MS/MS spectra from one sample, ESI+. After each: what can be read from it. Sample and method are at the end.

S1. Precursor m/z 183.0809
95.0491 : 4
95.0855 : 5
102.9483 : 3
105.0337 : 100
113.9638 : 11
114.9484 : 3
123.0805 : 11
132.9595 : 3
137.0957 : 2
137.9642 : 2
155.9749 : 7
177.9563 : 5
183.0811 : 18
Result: [M+H]+ of C13H10O: Benzophenone, O=C(c1ccccc1)c1ccccc1. Likely class: Benzene and substituted derivatives. Confidence 0.92. RT = 4.5 min.
Annotated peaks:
- 95.0491: C6H7O+ (C7H4 lost)
- 105.0337: C7H5O+ benzoyl
- 183.0811: precursor
Candidates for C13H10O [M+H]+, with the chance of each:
- Benzophenone, O=C(c1ccccc1)c1ccccc1, p=0.92
- not listed, p=0.08

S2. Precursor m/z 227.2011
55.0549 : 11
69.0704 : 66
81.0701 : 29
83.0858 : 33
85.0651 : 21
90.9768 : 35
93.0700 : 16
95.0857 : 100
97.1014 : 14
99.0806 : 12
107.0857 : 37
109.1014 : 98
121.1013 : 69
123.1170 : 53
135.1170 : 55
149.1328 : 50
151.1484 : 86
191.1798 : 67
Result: The ion is C14H27O2+. Confidence 1.00. RT = 4.6 min.
Annotated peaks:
- 55.0549: C4H7+ (C10H20O2 lost)
- 69.0704: C5H9+ (C9H18O2 lost)
- 81.0701: C6H9+ (C8H18O2 lost)
- 83.0858: C6H11+ (C8H16O2 lost)
- 85.0651: C5H9O+ (C9H18O lost)
- 93.0700: C7H9+ (C7H18O2 lost)
- 95.0857: C7H11+ (C7H16O2 lost)
- 97.1014: C7H13+ (C7H14O2 lost)
- 99.0806: C6H11O+ (C8H16O lost)
- 107.0857: C8H11+ (C6H16O2 lost)
- 109.1014: C8H13+ (C6H14O2 lost)
- 121.1013: C9H13+ (C5H14O2 lost)
- 123.1170: C9H15+ (C5H12O2 lost)
- 149.1328: C11H17+ (C3H10O2 lost)
- 151.1484: C11H19+ (C3H8O2 lost)
- 191.1798: C14H23+ (2 H2O lost)

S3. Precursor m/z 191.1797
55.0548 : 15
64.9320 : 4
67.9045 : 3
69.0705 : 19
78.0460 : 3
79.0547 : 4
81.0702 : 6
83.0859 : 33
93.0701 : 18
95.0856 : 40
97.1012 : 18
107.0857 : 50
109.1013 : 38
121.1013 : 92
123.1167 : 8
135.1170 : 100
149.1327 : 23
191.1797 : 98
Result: The ion is C14H23+. Confidence 1.00. RT = 4.6 min.
Annotated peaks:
- 55.0548: C4H7+ (C10H16 lost)
- 69.0705: C5H9+ (C9H14 lost)
- 79.0547: C6H7+ (C8H16 lost)
- 81.0702: C6H9+ (C8H14 lost)
- 83.0859: C6H11+ (C8H12 lost)
- 93.0701: C7H9+ (C7H14 lost)
- 95.0856: C7H11+ (C7H12 lost)
- 97.1012: C7H13+ (C7H10 lost)
- 107.0857: C8H11+ (C6H12 lost)
- 109.1013: C8H13+ (C6H10 lost)
- 121.1013: C9H13+ (C5H10 lost)
- 123.1167: C9H15+ (C5H8 lost)
- 135.1170: C10H15+ (C4H8 lost)
- 149.1327: C11H17+ (C3H6 lost)
- 191.1797: precursor

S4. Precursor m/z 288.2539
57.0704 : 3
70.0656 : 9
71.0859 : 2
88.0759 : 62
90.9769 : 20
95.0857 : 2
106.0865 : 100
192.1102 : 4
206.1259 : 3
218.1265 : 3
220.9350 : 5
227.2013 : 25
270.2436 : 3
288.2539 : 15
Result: [M+H]+ of Lauryl diethanolamide (C16H33NO3); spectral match. C(CCCCCCCCC)CC(=O)N(CCO)CCO Branching and double-bond position are not determined by this spectrum. Belongs to Fatty Acyls. RT = 4.6 min.
Annotated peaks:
- 57.0704: C4H9+
- 70.0656: C4H8N+
- 71.0859: C5H11+
- 88.0759: C4H10NO+
- 95.0857: C7H11+ (C9H23NO3 lost)
- 106.0865: C4H12NO2+ (C12H22O lost)
- 227.2013: C14H27O2+ (C2H7NO lost)
- 270.2436: C16H32NO2+ (H2O lost)
- 288.2539: precursor

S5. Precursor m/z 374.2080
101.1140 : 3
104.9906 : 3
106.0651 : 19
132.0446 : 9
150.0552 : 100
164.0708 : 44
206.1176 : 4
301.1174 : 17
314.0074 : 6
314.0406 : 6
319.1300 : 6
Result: Likely formula C20H24N2O4 ([M+NH4]+, ion C20H28N3O4+). Likely class: Benzene and substituted derivatives. Confidence 0.97. RT = 4.9 min.
Annotated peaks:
- 106.0651: C7H8N+
- 132.0446: C8H6NO+
- 150.0552: C8H8NO2+
- 164.0708: C9H10NO2+
Candidates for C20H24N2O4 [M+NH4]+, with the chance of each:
- COC(=O)Nc1ccc(Cc2ccc(NC(=O)OC(C)(C)C)cc2)cc1 (in silico), p=0.10
- CCCCOC(=O)Nc1ccc(Cc2ccc(NC(=O)OC)cc2)cc1, p=0.05
- not listed, p=0.85

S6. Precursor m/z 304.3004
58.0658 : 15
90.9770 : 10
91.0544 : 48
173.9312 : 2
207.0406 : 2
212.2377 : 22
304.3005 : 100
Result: The ion is C21H38N+. Confidence 1.00. RT = 5.0 min.
Annotated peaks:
- 58.0658: C3H8N+
- 91.0544: C7H7+
- 212.2377: C14H30N+ (C7H8 lost)
- 304.3005: precursor

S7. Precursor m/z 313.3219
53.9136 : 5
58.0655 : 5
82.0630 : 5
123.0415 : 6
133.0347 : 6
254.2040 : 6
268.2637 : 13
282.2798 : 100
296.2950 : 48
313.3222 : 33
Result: Likely formula C19H40N2O ([M+H]+, ion C19H41N2O+). Confidence 0.97. RT = 5.0 min.
Annotated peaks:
- 58.0655: C3H8N+
- 268.2637: C17H34NO+ (C2H7N lost)
- 282.2798: C18H36NO+ (CH5N lost)
- 296.2950: C19H38NO+ (NH3 lost)
- 313.3222: precursor

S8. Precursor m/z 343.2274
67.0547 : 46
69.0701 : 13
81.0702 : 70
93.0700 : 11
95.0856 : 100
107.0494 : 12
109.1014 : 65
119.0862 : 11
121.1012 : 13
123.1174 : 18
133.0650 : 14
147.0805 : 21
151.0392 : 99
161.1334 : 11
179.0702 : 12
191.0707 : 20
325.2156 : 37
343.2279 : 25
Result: C22H30O3, [M+H]+: 2-Hydroxy-6-[(8Z,11Z)-8,11,14-pentadecatrien-1-yl]benzoic acid or an isomer (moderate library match). C=CCC=CCC=CCCCCCCCc1cccc(O)c1C(=O)O Chain, branch and double-bond positions are not determined. Compound class: Benzenoids > Benzene and substituted derivatives. RT = 5.0 min.
Annotated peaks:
- 81.0702: C6H9+
- 93.0700: C7H9+
- 95.0856: C7H11+
- 107.0494: C7H7O+
- 109.1014: C8H13+
- 119.0862: C9H11+
- 121.1012: C9H13+
- 123.1174: C9H15+
- 133.0650: C9H9O+
- 147.0805: C10H11O+ (C12H20O2 lost)
- 151.0392: C8H7O3+ (C14H24 lost)
- 161.1334: C12H17+ (C10H14O3 lost)
- 179.0702: C10H11O3+ (C12H20 lost)
- 191.0707: C11H11O3+ (C11H20 lost)
- 325.2156: C22H29O2+ (H2O lost)
- 343.2279: precursor

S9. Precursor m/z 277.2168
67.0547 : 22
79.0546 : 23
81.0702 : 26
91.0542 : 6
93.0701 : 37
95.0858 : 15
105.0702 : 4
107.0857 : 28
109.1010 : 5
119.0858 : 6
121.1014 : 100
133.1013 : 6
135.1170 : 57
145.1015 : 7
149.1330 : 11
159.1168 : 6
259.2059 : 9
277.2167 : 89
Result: C18H30O3, seen as [M+H-H2O]+: FA 18:3;O. Only the carbons, unsaturation and extra oxygens of the chain are known. Compound class: fatty acid. RT = 5.1 min.
Annotated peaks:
- 67.0547: C5H7+
- 79.0546: C6H7+ (C12H22O2 lost)
- 81.0702: C6H9+ (C12H20O2 lost)
- 91.0542: C7H7+ (C11H22O2 lost)
- 93.0701: C7H9+ (C11H20O2 lost)
- 95.0858: C7H11+ (C11H18O2 lost)
- 105.0702: C8H9+ (C10H20O2 lost)
- 107.0857: C8H11+ (C10H18O2 lost)
- 109.1010: C8H13+ (C10H16O2 lost)
- 119.0858: C9H11+ (C9H18O2 lost)
- 121.1014: C9H13+ (C9H16O2 lost)
- 133.1013: C10H13+ (C8H16O2 lost)
- 135.1170: C10H15+ (C8H14O2 lost)
- 145.1015: C11H13+ (C7H16O2 lost)
- 149.1330: C11H17+ (C7H12O2 lost)
- 159.1168: C12H15+ (C6H14O2 lost)
- 259.2059: C18H27O+ (H2O lost)
- 277.2167: precursor

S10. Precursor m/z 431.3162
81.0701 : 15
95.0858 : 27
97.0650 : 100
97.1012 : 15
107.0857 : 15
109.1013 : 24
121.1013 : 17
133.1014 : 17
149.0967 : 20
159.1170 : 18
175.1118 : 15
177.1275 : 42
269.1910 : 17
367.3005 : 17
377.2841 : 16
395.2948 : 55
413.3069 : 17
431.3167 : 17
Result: [M+H]+ of C27H42O4: CC(CCCC(C)C1CCC2C3C(O)CC4=CC(=O)CCC4(C)C3CCC12C)C(=O)O. Likely class: Steroids and steroid derivatives. Confidence 0.95. RT = 5.1 min.
Annotated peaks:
- 81.0701: C6H9+
- 95.0858: C7H11+
- 97.0650: C6H9O+
- 97.1012: C7H13+
- 107.0857: C8H11+
- 109.1013: C8H13+
- 121.1013: C9H13+
- 133.1014: C10H13+
- 149.0967: C10H13O+
- 159.1170: C12H15+
- 175.1118: C12H15O+
- 177.1275: C12H17O+
- 269.1910: C19H25O+ (C8H18O3 lost)
- 367.3005: C26H39O+ (CH2O2 + H2O lost)
- 377.2841: C27H37O+ (3 H2O lost)
- 395.2948: C27H39O2+ (2 H2O lost)
- 413.3069: C27H41O3+ (H2O lost)
- 431.3167: precursor
Candidates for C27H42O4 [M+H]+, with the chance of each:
- CC(CCCC(C)C1CCC2C3C(O)CC4=CC(=O)CCC4(C)C3CCC12C)C(=O)O, p=0.95
- not listed, p=0.05

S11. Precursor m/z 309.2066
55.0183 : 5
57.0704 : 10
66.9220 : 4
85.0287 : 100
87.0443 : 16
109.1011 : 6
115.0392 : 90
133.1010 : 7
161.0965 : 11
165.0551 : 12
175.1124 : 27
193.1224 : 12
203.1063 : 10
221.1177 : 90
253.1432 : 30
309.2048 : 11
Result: The ion is C18H29O4+. Confidence 0.97. RT = 5.2 min.
Annotated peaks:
- 55.0183: C3H3O+
- 57.0704: C4H9+
- 85.0287: C4H5O2+
- 87.0443: C4H7O2+
- 109.1011: C8H13+
- 115.0392: C5H7O3+ (C13H22O lost)
- 133.1010: C10H13+ (C8H16O4 lost)
- 161.0965: C11H13O+ (C7H16O3 lost)
- 165.0551: C9H9O3+ (C9H20O lost)
- 175.1124: C12H15O+ (C6H14O3 lost)
- 193.1224: C12H17O2+ (C6H12O2 lost)
- 221.1177: C13H17O3+ (C5H12O lost)
- 253.1432: C14H21O4+ (C4H8 lost)
- 309.2048: precursor

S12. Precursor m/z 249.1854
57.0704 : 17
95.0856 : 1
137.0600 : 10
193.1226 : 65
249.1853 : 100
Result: The ion is C16H25O2+. Confidence 1.00. RT = 5.2 min.
Annotated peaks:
- 57.0704: C4H9+ (C12H16O2 lost)
- 137.0600: C8H9O2+ (C8H16 lost)
- 193.1226: C12H17O2+ (C4H8 lost)
- 249.1853: precursor

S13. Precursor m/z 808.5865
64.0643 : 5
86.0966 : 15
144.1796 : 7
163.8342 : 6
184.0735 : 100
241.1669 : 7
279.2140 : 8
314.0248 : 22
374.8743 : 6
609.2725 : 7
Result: [M+H]+ of PC 38:5, C46H82NO8P (rule-based lipid annotation). RT = 5.2 min.
Annotated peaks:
- 86.0966: C5H12N+
- 184.0735: C5H15NO4P+

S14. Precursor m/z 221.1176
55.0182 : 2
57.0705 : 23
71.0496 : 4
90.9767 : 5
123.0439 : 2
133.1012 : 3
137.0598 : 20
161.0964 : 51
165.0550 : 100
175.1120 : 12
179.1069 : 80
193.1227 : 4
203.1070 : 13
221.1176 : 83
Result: The ion is C13H17O3+. Confidence 1.00. RT = 5.2 min.
Annotated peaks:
- 57.0705: C4H9+ (C9H8O3 lost)
- 137.0598: C8H9O2+ (C5H8O lost)
- 161.0964: C11H13O+ (C2H4O2 lost)
- 165.0550: C9H9O3+ (C4H8 lost)
- 175.1120: C12H15O+ (CH2O2 lost)
- 179.1069: C11H15O2+ (C2H2O lost)
- 193.1227: C12H17O2+ (CO lost)
- 203.1070: C13H15O2+ (H2O lost)
- 221.1176: precursor

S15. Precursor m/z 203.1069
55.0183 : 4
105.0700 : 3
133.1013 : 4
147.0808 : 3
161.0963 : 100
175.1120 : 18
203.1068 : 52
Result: The ion is C13H15O2+. Confidence 1.00. RT = 5.2 min.
Annotated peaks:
- 161.0963: C11H13O+ (C2H2O lost)
- 175.1120: C12H15O+ (CO lost)
- 203.1068: precursor

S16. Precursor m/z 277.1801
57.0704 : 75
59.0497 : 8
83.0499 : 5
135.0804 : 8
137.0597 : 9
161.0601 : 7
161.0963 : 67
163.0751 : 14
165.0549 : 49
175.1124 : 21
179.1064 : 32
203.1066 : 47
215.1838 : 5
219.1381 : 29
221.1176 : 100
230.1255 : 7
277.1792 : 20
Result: The ion is C17H25O3+. Confidence 1.00. RT = 5.2 min.
Annotated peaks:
- 57.0704: C4H9+
- 59.0497: C3H7O+
- 83.0499: C5H7O+ (C12H18O2 lost)
- 135.0804: C9H11O+ (C8H14O2 lost)
- 137.0597: C8H9O2+ (C9H16O lost)
- 161.0601: C10H9O2+ (C7H16O lost)
- 161.0963: C11H13O+ (C6H12O2 lost)
- 163.0751: C10H11O2+ (C7H14O lost)
- 165.0549: C9H9O3+ (C8H16 lost)
- 175.1124: C12H15O+ (C5H10O2 lost)
- 179.1064: C11H15O2+ (C6H10O lost)
- 203.1066: C13H15O2+ (C4H10O lost)
- 219.1381: C14H19O2+ (C3H6O lost)
- 221.1176: C13H17O3+ (C4H8 lost)
- 277.1792: precursor

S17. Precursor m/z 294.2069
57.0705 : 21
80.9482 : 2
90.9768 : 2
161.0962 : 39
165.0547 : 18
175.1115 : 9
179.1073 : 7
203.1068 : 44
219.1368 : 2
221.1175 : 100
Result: The ion is C17H28NO3+. Likely class: Benzene and substituted derivatives. Confidence 1.00. RT = 5.2 min.
Annotated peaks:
- 57.0705: C4H9+
- 161.0962: C11H13O+ (C6H15NO2 lost)
- 165.0547: C9H9O3+ (C8H19N lost)
- 175.1115: C12H15O+ (C5H13NO2 lost)
- 179.1073: C11H15O2+ (C6H13NO lost)
- 221.1175: C13H17O3+ (C4H11N lost)

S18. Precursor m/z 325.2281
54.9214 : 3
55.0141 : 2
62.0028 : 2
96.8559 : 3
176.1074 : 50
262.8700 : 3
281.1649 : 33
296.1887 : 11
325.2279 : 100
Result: The ion is C21H29N2O+. Likely class: Benzene and substituted derivatives. Confidence 1.00. RT = 5.3 min.
Annotated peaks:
- 62.0028: C4N+
- 176.1074: C11H14NO+ (C10H15N lost)
- 281.1649: C18H21N2O+ (C3H8 lost)
- 296.1887: C19H24N2O+•
- 325.2279: precursor

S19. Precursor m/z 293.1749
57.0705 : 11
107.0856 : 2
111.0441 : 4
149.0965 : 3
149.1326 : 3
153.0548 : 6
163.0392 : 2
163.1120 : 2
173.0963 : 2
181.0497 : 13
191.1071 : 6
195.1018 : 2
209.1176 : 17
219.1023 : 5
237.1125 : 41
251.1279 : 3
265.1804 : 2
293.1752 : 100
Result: The ion is C17H25O4+. Confidence 0.99. RT = 5.3 min.
Annotated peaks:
- 57.0705: C4H9+
- 111.0441: C6H7O2+ (C11H18O2 lost)
- 149.0965: C10H13O+ (C7H12O3 lost)
- 149.1326: C11H17+ (C6H8O4 lost)
- 153.0548: C8H9O3+ (C9H16O lost)
- 163.0392: C9H7O3+ (C8H18O lost)
- 163.1120: C11H15O+ (C6H10O3 lost)
- 173.0963: C12H13O+ (C5H12O3 lost)
- 181.0497: C9H9O4+ (C8H16 lost)
- 191.1071: C12H15O2+ (C5H10O2 lost)
- 195.1018: C11H15O3+ (C6H10O lost)
- 209.1176: C12H17O3+ (C5H8O lost)
- 219.1023: C13H15O3+ (C4H10O lost)
- 237.1125: C13H17O4+ (C4H8 lost)
- 251.1279: C14H19O4+ (C3H6 lost)
- 265.1804: C16H25O3+ (CO lost)
- 293.1752: precursor

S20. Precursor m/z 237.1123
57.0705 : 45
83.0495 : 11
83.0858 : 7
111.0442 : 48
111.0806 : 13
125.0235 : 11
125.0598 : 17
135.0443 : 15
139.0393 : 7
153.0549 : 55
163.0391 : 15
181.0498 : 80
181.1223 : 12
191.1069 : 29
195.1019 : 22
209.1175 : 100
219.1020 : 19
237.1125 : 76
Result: The ion is C13H17O4+. Confidence 0.99. RT = 5.3 min.
Annotated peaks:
- 57.0705: C4H9+ (C9H8O4 lost)
- 83.0495: C5H7O+ (C8H10O3 lost)
- 83.0858: C6H11+ (C7H6O4 lost)
- 111.0442: C6H7O2+ (C7H10O2 lost)
- 111.0806: C7H11O+ (C6H6O3 lost)
- 125.0235: C6H5O3+ (C7H12O lost)
- 125.0598: C7H9O2+ (C6H8O2 lost)
- 135.0443: C8H7O2+ (C5H10O2 lost)
- 139.0393: C7H7O3+ (C6H10O lost)
- 153.0549: C8H9O3+ (C5H8O lost)
- 163.0391: C9H7O3+ (C4H10O lost)
- 181.0498: C9H9O4+ (C4H8 lost)
- 181.1223: C11H17O2+ (C2O2 lost)
- 191.1069: C12H15O2+ (CH2O2 lost)
- 195.1019: C11H15O3+ (C2H2O lost)
- 209.1175: C12H17O3+ (CO lost)
- 219.1020: C13H15O3+ (H2O lost)
- 237.1125: precursor

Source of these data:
Sample origin: Homo sapiens
Mass spectrometer: Q Exactive
Study design: Untargeted LC-MS/MS profiling of plasma from patients with osteoarthritis. The runs are individual patient samples together with pooled QC and blanks, with no comparison groups.
Material: plasma
Clinical group: osteoarthritis
Title: 05122022 Osteoarthritis plasma
Tags: plasma, arthritis
